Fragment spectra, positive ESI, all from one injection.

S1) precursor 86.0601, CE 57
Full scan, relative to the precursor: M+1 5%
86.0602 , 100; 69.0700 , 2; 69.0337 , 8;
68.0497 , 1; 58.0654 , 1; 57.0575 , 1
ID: Ion formula C4H8NO+; adduct and structure open. tR 90 s.
Peaks: 86.0602 C4H8NO+ (precursor) | 69.0337 C4H5O+ | 68.0497 C4H6N+ | 58.0654 C3H8N+

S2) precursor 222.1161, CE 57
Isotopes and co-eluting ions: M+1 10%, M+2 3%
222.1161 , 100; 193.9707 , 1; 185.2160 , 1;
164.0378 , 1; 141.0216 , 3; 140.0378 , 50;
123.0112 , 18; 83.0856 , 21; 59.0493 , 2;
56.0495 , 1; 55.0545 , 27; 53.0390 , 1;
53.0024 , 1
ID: Ion formula C9H20NO3S+; adduct and structure open. Likely class: Organic sulfonic acids and derivatives. tR 345 s.
Peaks: 222.1161 C9H20NO3S+ (precursor) | 140.0378 C3H10NO3S+ | 123.0112 C3H7O3S+ | 83.0856 C6H11+ | 55.0545 C4H7+

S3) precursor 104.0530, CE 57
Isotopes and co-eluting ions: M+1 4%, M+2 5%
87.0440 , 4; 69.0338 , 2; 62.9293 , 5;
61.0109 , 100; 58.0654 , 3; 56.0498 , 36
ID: Ion formula C4H10NS+; adduct and structure open. May be an in-source fragment. tR 441 s.
Peaks: 61.0109 C2H5S+ | 56.0498 C3H6N+

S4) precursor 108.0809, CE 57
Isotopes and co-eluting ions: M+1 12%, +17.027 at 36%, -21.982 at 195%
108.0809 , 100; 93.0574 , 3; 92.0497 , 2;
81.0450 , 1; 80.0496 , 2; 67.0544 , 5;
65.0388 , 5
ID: Ion formula C7H10N+; adduct and structure open. Likely class: Pyridines and derivatives. tR 73 s.
Peaks: 108.0809 C7H10N+ (precursor) | 93.0574 C6H7N+• | 92.0497 C6H6N+ | 80.0496 C5H6N+ | 67.0544 C5H7+ | 65.0388 C5H5+

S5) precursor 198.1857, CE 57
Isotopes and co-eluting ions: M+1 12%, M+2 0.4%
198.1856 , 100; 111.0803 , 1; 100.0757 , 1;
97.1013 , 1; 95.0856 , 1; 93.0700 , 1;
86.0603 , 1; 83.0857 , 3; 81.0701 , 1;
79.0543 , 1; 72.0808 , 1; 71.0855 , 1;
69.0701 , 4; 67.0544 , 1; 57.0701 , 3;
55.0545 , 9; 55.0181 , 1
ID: Ion formula C12H24NO+; adduct and structure open. tR 75 s.
Peaks: 198.1856 C12H24NO+ (precursor) | 111.0803 C7H11O+ | 100.0757 C5H10NO+ | 97.1013 C7H13+ | 95.0856 C7H11+ | 93.0700 C7H9+ | 86.0603 C4H8NO+ | 83.0857 C6H11+ | 81.0701 C6H9+ | 79.0543 C6H7+ | 72.0808 C4H10N+ | 71.0855 C5H11+ | 69.0701 C5H9+ | 67.0544 C5H7+ | 57.0701 C4H9+ | 55.0545 C4H7+ | 55.0181 C3H3O+

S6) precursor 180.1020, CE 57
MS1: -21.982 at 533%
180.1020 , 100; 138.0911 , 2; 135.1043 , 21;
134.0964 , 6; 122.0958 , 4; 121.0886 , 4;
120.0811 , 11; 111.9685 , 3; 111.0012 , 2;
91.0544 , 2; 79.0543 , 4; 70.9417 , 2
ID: Ion formula C10H14NO2+; adduct and structure open. tR 389 s.
Ranked candidates for C10H14NO2 [M]+: 2-(2,4,6-trimethylpyridin-1-ium-1-yl)acetic acid, Cc1cc(C)[n+](CC(=O)O)c(C)c1 0.30 | none of these 0.70
Peaks: 180.1020 C10H14NO2+ (precursor) | 138.0911 C8H12NO+ | 135.1043 C9H13N+• | 134.0964 C9H12N+ | 122.0958 C8H12N+ | 121.0886 C8H11N+• | 120.0811 C8H10N+ | 91.0544 C7H7+ | 79.0543 C6H7+

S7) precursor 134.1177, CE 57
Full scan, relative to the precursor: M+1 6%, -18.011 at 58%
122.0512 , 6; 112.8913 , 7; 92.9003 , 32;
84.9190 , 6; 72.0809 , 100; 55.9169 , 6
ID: Ion formula C6H16NO2+; adduct and structure open. tR 382 s.
Peaks: 72.0809 C4H10N+

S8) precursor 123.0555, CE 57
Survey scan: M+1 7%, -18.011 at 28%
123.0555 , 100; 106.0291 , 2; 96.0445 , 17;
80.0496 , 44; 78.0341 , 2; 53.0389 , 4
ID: Putatively Nicotinamide (C6H6N2O, [M+H]+): NC(=O)c1cccnc1 Isomers are not excluded. tR 105 s.
Peaks: 123.0555 C6H7N2O+ (precursor) | 106.0291 C6H4NO+ | 96.0445 C5H6NO+ | 80.0496 C5H6N+ | 78.0341 C5H4N+ | 53.0389 C4H5+

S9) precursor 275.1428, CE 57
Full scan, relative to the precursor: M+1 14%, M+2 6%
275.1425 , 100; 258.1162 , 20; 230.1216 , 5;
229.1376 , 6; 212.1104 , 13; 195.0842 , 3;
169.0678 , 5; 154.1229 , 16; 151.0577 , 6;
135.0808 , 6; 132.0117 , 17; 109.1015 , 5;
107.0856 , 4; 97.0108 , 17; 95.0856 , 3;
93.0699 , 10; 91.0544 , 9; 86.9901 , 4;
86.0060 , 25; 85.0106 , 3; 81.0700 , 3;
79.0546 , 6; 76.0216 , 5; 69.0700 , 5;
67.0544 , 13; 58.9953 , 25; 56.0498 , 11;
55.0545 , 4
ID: Likely formula C12H22N2O3S ([M+H]+, ion C12H23N2O3S+). tR 354 s.
Ranked candidates for C12H22N2O3S [M+H]+: NC(=O)CCCCCCCC1NC(C(=O)O)CS1 (in silico) 0.13 | none of these 0.87
Peaks: 275.1425 C12H23N2O3S+ (precursor) | 258.1162 C12H20NO3S+ | 230.1216 C11H20NO2S+ | 229.1376 C11H21N2OS+ | 212.1104 C11H18NOS+ | 195.0842 C11H15OS+ | 169.0678 C9H13OS+ | 154.1229 C9H16NO+ | 151.0577 C9H11S+ | 135.0808 C9H11O+ | 132.0117 C4H6NO2S+ | 109.1015 C8H13+ | 107.0856 C8H11+ | 97.0108 C5H5S+ | 95.0856 C7H11+ | 93.0699 C7H9+ | 91.0544 C7H7+ | 86.9901 C3H3OS+ | 86.0060 C3H4NS+ | 85.0106 C4H5S+ | 81.0700 C6H9+ | 79.0546 C6H7+ | 76.0216 C2H6NS+ | 69.0700 C5H9+ | 67.0544 C5H7+ | 58.9953 C2H3S+ | 56.0498 C3H6N+ | 55.0545 C4H7+

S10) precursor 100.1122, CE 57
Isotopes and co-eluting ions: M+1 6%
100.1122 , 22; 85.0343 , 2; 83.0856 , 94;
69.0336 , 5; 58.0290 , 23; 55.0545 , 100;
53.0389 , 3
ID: Ion formula C6H14N+; adduct and structure open. Likely class: Organonitrogen compounds. tR 297 s.
Peaks: 100.1122 C6H14N+ (precursor) | 83.0856 C6H11+ | 55.0545 C4H7+

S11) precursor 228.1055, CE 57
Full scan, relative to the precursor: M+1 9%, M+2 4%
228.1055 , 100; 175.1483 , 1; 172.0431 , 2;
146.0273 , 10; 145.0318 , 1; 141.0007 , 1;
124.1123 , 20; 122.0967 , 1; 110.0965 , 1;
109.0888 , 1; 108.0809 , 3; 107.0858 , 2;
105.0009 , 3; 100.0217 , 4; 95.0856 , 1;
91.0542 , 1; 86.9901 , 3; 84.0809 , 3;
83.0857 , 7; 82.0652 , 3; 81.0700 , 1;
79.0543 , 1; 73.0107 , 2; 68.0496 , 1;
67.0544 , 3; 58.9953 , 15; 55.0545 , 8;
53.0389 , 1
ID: Likely formula C11H17NO2S ([M+H]+, ion C11H18NO2S+). Likely class: Carboxylic acids and derivatives. tR 329 s.
Peaks: 228.1055 C11H18NO2S+ (precursor) | 172.0431 C7H10NO2S+ | 146.0273 C5H8NO2S+ | 145.0318 C6H9O2S+ | 141.0007 C6H5O2S+ | 124.1123 C8H14N+ | 122.0967 C8H12N+ | 110.0965 C7H12N+ | 108.0809 C7H10N+ | 107.0858 C8H11+ | 105.0009 C3H5O2S+ | 100.0217 C4H6NS+ | 95.0856 C7H11+ | 91.0542 C7H7+ | 86.9901 C3H3OS+ | 84.0809 C5H10N+ | 83.0857 C6H11+ | 82.0652 C5H8N+ | 81.0700 C6H9+ | 79.0543 C6H7+ | 73.0107 C3H5S+ | 68.0496 C4H6N+ | 67.0544 C5H7+ | 58.9953 C2H3S+ | 55.0545 C4H7+ | 53.0389 C4H5+

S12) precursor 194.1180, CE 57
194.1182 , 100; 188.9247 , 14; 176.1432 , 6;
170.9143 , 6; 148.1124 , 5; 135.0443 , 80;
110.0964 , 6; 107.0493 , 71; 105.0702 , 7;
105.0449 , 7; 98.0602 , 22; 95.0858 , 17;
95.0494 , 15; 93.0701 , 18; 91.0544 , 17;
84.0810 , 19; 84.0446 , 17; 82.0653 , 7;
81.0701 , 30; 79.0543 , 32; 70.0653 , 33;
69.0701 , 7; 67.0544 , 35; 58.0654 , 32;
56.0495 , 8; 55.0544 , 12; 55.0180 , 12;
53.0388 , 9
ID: Ion formula C11H16NO2+; adduct and structure open. tR 449 s.
Peaks: 194.1182 C11H16NO2+ (precursor) | 148.1124 C10H14N+ | 135.0443 C8H7O2+ | 110.0964 C7H12N+ | 107.0493 C7H7O+ | 105.0702 C8H9+ | 98.0602 C5H8NO+ | 95.0858 C7H11+ | 95.0494 C6H7O+ | 93.0701 C7H9+ | 91.0544 C7H7+ | 84.0810 C5H10N+ | 84.0446 C4H6NO+ | 82.0653 C5H8N+ | 81.0701 C6H9+ | 79.0543 C6H7+ | 70.0653 C4H8N+ | 69.0701 C5H9+ | 67.0544 C5H7+ | 58.0654 C3H8N+ | 56.0495 C3H6N+ | 55.0544 C4H7+ | 55.0180 C3H3O+ | 53.0388 C4H5+

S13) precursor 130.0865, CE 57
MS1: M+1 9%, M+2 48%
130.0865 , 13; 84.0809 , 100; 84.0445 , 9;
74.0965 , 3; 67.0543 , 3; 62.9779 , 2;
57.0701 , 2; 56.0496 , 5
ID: [M+H]+ of Pipecolic acid (C6H11NO2); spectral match. O=C(O)C1CCCCN1 Ambiguous: cycloleucine (NC1(C(=O)O)CCCC1) fits too. tR 428 s.
Peaks: 130.0865 C6H12NO2+ (precursor) | 84.0809 C5H10N+ | 84.0445 C4H6NO+ | 74.0965 C4H12N+ | 57.0701 C4H9+ | 56.0496 C3H6N+

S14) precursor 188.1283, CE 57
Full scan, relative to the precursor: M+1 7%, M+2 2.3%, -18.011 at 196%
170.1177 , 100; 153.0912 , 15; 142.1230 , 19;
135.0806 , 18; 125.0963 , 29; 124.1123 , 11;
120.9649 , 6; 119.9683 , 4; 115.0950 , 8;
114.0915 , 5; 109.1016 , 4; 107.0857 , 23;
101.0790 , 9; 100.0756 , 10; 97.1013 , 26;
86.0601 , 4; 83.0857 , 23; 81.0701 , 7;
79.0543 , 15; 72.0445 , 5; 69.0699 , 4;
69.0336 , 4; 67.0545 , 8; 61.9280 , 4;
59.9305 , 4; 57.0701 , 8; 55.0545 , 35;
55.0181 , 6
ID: Likely formula C9H17NO3 ([M+H]+, ion C9H18NO3+). Likely class: Fatty Acyls. tR 97 s.
Ranked candidates for C9H17NO3 [M+H]+: 9-amino-9-oxononanoic acid, NC(=O)CCCCCCCC(=O)O 0.41 | none of these 0.59
Peaks: 170.1177 C9H16NO2+ | 153.0912 C9H13O2+ | 142.1230 C8H16NO+ | 135.0806 C9H11O+ | 125.0963 C8H13O+ | 124.1123 C8H14N+ | 114.0915 C6H12NO+ | 107.0857 C8H11+ | 100.0756 C5H10NO+ | 97.1013 C7H13+ | 86.0601 C4H8NO+ | 83.0857 C6H11+ | 81.0701 C6H9+ | 79.0543 C6H7+ | 72.0445 C3H6NO+ | 67.0545 C5H7+ | 57.0701 C4H9+ | 55.0545 C4H7+ | 55.0181 C3H3O+

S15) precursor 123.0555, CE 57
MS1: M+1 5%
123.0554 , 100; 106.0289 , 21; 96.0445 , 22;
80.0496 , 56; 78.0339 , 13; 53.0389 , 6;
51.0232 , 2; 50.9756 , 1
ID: Ion formula C6H7N2O+; adduct and structure open. Likely class: Pyridines and derivatives. tR 443 s.
Peaks: 123.0554 C6H7N2O+ (precursor) | 106.0289 C6H4NO+ | 96.0445 C5H6NO+ | 80.0496 C5H6N+ | 78.0339 C5H4N+ | 53.0389 C4H5+

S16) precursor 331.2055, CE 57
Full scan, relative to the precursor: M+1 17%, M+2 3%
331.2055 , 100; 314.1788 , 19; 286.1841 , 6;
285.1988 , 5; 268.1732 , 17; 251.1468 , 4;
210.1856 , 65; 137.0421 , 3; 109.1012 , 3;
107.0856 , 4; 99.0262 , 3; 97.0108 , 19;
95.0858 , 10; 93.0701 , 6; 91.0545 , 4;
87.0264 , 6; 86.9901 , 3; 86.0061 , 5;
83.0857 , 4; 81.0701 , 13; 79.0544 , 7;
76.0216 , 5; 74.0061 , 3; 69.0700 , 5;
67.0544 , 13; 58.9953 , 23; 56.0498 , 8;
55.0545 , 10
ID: Likely formula C16H30N2O3S ([M+H]+, ion C16H31N2O3S+). tR 258 s.
Peaks: 331.2055 C16H31N2O3S+ (precursor) | 314.1788 C16H28NO3S+ | 286.1841 C15H28NO2S+ | 268.1732 C15H26NOS+ | 251.1468 C15H23OS+ | 210.1856 C13H24NO+ | 137.0421 C8H9S+ | 109.1012 C8H13+ | 107.0856 C8H11+ | 99.0262 C5H7S+ | 97.0108 C5H5S+ | 95.0858 C7H11+ | 93.0701 C7H9+ | 91.0545 C7H7+ | 87.0264 C4H7S+ | 86.9901 C3H3OS+ | 86.0061 C3H4NS+ | 83.0857 C6H11+ | 81.0701 C6H9+ | 79.0544 C6H7+ | 76.0216 C2H6NS+ | 74.0061 C2H4NS+ | 69.0700 C5H9+ | 67.0544 C5H7+ | 58.9953 C2H3S+ | 56.0498 C3H6N+ | 55.0545 C4H7+

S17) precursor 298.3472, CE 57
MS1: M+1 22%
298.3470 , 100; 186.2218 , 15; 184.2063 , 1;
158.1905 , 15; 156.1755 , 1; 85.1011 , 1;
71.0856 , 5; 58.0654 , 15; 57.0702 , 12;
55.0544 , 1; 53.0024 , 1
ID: Ion formula C20H44N+; adduct and structure open. Likely class: Organonitrogen compounds. tR 67 s.
Peaks: 298.3470 C20H44N+ (precursor) | 186.2218 C12H28N+ | 184.2063 C12H26N+ | 158.1905 C10H24N+ | 156.1755 C10H22N+ | 85.1011 C6H13+ | 71.0856 C5H11+ | 58.0654 C3H8N+ | 57.0702 C4H9+ | 55.0544 C4H7+

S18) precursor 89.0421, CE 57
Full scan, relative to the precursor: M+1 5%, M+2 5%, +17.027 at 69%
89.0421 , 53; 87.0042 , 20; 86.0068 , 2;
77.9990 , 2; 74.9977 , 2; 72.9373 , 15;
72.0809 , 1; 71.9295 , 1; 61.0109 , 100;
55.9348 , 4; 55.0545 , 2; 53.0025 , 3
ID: Ion formula C4H9S+; adduct and structure open. Another ion of the same compound would help confirm this. tR 301 s.
Peaks: 89.0421 C4H9S+ (precursor) | 61.0109 C2H5S+

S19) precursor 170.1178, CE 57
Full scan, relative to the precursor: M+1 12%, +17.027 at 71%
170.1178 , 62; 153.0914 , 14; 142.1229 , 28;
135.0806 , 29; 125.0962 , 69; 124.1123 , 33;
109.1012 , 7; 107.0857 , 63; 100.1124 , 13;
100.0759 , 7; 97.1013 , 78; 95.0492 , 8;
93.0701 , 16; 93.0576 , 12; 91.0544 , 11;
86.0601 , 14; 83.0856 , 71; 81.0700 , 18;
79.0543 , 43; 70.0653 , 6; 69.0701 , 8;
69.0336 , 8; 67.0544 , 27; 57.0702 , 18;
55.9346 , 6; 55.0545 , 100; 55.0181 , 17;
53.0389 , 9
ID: Ion formula C9H16NO2+; adduct and structure open. tR 95 s.
Peaks: 170.1178 C9H16NO2+ (precursor) | 153.0914 C9H13O2+ | 142.1229 C8H16NO+ | 135.0806 C9H11O+ | 125.0962 C8H13O+ | 124.1123 C8H14N+ | 109.1012 C8H13+ | 107.0857 C8H11+ | 100.1124 C6H14N+ | 100.0759 C5H10NO+ | 97.1013 C7H13+ | 95.0492 C6H7O+ | 93.0701 C7H9+ | 93.0576 C6H7N+• | 91.0544 C7H7+ | 86.0601 C4H8NO+ | 83.0856 C6H11+ | 81.0700 C6H9+ | 79.0543 C6H7+ | 70.0653 C4H8N+ | 69.0701 C5H9+ | 69.0336 C4H5O+ | 67.0544 C5H7+ | 57.0702 C4H9+ | 55.0545 C4H7+ | 55.0181 C3H3O+ | 53.0389 C4H5+

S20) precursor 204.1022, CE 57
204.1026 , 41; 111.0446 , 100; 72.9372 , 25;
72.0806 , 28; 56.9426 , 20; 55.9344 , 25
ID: Ion formula C12H14NO2+; adduct and structure open. tR 64 s.
Peaks: 204.1026 C12H14NO2+ (precursor) | 111.0446 C6H7O2+ | 72.0806 C4H10N+

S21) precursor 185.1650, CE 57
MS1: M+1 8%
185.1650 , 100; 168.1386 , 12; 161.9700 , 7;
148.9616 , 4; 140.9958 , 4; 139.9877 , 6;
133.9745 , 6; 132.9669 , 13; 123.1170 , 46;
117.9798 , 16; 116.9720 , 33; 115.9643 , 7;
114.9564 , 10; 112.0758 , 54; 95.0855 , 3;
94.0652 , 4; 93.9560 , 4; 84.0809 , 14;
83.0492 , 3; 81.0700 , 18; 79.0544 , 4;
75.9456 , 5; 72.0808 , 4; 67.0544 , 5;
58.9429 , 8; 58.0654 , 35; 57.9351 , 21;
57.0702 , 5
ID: Ion formula C10H21N2O+; adduct and structure open. tR 343 s.
Peaks: 185.1650 C10H21N2O+ (precursor) | 168.1386 C10H18NO+ | 123.1170 C9H15+ | 112.0758 C6H10NO+ | 95.0855 C7H11+ | 94.0652 C6H8N+ | 84.0809 C5H10N+ | 83.0492 C5H7O+ | 81.0700 C6H9+ | 79.0544 C6H7+ | 72.0808 C4H10N+ | 67.0544 C5H7+ | 58.0654 C3H8N+ | 57.0702 C4H9+

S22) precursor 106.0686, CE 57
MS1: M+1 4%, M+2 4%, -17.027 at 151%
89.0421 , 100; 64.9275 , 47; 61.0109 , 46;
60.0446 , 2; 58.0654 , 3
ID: Ion formula C4H12NS+; adduct and structure open. Likely class: Thioethers. tR 303 s.
Peaks: 89.0421 C4H9S+ | 61.0109 C2H5S+

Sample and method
Source given for the study: Eggerthella lenta
Instrument: Thermo Q Exactive HF hybrid Orbitrap
Sample: strain: 2243; material: Bacterial culture supernatant; time: 44; time point: TP3; arg group: HR; chromatography: HILIC; ACQUITY UPLC BEH Amide (150 x 2.1mm,1.7um)
Title: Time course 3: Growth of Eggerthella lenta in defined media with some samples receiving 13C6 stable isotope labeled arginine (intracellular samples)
